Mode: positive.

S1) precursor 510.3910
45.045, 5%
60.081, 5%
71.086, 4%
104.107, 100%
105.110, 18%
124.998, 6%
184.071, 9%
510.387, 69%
C26H56NO6P, seen as [M+H]+: LPC O-18:0. The spectrum gives chain length, not branching or attachment site. Compound class: ether lysophosphatidylcholine. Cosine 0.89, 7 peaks. tR 631 s.

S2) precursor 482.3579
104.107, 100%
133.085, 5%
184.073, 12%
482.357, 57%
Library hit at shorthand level: LPC O-16:0 | C24H52NO6P | [M+H]+. Ambiguous: PC O-16:0 fits too. tR 642 s.

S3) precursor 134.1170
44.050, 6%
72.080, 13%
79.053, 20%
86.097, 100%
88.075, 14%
C6H16NO2+; most likely C6H15NO2 as [M+H]+. No structure assigned. tR 662 s.

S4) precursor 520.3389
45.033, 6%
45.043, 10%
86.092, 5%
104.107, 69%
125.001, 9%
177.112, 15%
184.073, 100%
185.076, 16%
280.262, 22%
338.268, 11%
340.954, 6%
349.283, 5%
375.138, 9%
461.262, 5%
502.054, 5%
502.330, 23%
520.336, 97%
Tentative: LPC 18:2 (C26H50NO7P, [M+H]+). (lysophosphatidylcholine). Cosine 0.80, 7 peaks. tR 667 s.

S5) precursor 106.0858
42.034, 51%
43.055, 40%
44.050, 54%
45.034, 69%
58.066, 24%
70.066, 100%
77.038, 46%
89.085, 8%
Composition C4H12NO2+; not identified further. tR 724 s.

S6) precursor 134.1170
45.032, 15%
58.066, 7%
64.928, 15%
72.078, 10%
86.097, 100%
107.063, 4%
C6H16NO2+; most likely C6H15NO2 as [M+H]+. No structure assigned. tR 748 s.

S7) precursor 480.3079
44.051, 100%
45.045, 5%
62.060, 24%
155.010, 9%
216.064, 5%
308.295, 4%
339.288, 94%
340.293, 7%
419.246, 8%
LPE 18:1, C23H46NO7P, [M+H]+; lysophosphatidylethanolamine by its class-specific fragments. tR 752 s.

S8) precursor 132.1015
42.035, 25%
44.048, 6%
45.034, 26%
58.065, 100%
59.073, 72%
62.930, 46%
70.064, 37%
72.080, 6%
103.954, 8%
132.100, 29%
Composition C6H14NO2+; not identified further. tR 756 s.
Chance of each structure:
- 0.14 Alanine betaine, CC(C(=O)[O-])[N+](C)(C)C as [M+H]+
- 0.08 (2-methoxy-2-oxoethyl)-trimethylazanium, COC(=O)C[N+](C)(C)C as [M]+
- 0.78 not listed

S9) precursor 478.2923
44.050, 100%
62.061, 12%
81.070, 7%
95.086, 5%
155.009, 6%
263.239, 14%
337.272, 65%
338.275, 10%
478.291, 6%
Lipid: LPE 18:2 (C23H44NO7P, [M+H]+). tR 758 s.

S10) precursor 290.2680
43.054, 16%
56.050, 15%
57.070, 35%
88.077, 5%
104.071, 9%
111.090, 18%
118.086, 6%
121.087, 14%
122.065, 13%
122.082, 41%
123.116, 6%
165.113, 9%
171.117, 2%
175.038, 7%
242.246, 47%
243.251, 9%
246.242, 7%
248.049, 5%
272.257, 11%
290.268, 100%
Composition C16H36NO3+; not identified further. tR 761 s.
Chance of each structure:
- 0.13 hydroxyhexadecanoate, CCCCCCCCCCCCCCC(O)C(=O)O as [M+NH4]+
- 0.07 N,N-bis(2-hydroxyethyl)dodecan-1-amine oxide, CCCCCCCCCCCC[N+]([O-])(CCO)CCO as [M+H]+
- 0.80 not listed

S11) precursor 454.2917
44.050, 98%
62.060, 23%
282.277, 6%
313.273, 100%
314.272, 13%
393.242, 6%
Lipid: LPE 16:0 (C21H44NO7P, [M+H]+). tR 766 s.

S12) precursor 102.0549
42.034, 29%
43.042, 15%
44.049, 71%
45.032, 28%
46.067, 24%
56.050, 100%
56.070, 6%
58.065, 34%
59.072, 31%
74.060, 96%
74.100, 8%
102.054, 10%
C4H8NO2+; most likely C4H7NO2 as [M+H]+. No structure assigned. tR 776 s.
Chance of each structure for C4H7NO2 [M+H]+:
- 0.10 3-(dimethylamino)oxiran-2-one, CN(C)C1OC1=O
- 0.07 1-methylaziridine-2-carboxylic acid, CN1CC1C(=O)O
- 0.83 not listed

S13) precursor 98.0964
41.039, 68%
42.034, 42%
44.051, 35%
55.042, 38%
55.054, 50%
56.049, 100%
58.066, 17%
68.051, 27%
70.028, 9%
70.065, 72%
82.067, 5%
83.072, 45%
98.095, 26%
Composition C6H12N+; not identified further. tR 783 s.

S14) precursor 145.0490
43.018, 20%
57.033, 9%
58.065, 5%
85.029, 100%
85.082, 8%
Composition C6H9O4+; not identified further. tR 811 s.

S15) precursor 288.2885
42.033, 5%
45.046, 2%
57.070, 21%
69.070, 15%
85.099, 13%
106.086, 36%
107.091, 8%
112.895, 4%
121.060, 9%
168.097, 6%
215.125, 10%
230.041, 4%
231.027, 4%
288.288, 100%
Composition C17H38NO2+; not identified further. tR 825 s.
Chance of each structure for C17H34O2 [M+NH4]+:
- 0.30 Methyl hexadecanoate, CCCCCCCCCCCCCCCC(=O)OC
- 0.70 not listed

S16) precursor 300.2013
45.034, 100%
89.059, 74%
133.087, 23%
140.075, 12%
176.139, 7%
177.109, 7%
Best structure, with high confidence: Hexaethylene glycol, OCCOCCOCCOCCOCCOCCO (C12H26O7, [M+NH4]+). tR 835 s.
Chance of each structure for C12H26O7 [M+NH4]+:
- 0.90 Hexaethylene glycol, OCCOCCOCCOCCOCCOCCO
- 0.10 not listed

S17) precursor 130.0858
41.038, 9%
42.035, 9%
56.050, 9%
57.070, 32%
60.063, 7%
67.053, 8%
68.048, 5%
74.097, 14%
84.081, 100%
C6H12NO2+; most likely C6H11NO2 as [M+H]+. No structure assigned. tR 861 s.
Chance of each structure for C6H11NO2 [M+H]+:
- 0.10 Pipecolic acid, O=C(O)C1CCCCN1
- 0.90 not listed

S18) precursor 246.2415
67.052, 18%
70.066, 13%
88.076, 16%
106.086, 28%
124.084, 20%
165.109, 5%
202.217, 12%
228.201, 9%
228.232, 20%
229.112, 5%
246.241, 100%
Composition C14H32NO2+; not identified further. tR 865 s.
Chance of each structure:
- 0.45 2-[decyl(2-hydroxyethyl)amino]ethanol, CCCCCCCCCCN(CCO)CCO as [M+H]+
- 0.07 Myristic acid, CCCCCCCCCCCCCC(=O)O as [M+NH4]+
- 0.48 not listed

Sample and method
Species: Homo sapiens
Mass spectrometer: 6545 Q-TOF LC/MS
Data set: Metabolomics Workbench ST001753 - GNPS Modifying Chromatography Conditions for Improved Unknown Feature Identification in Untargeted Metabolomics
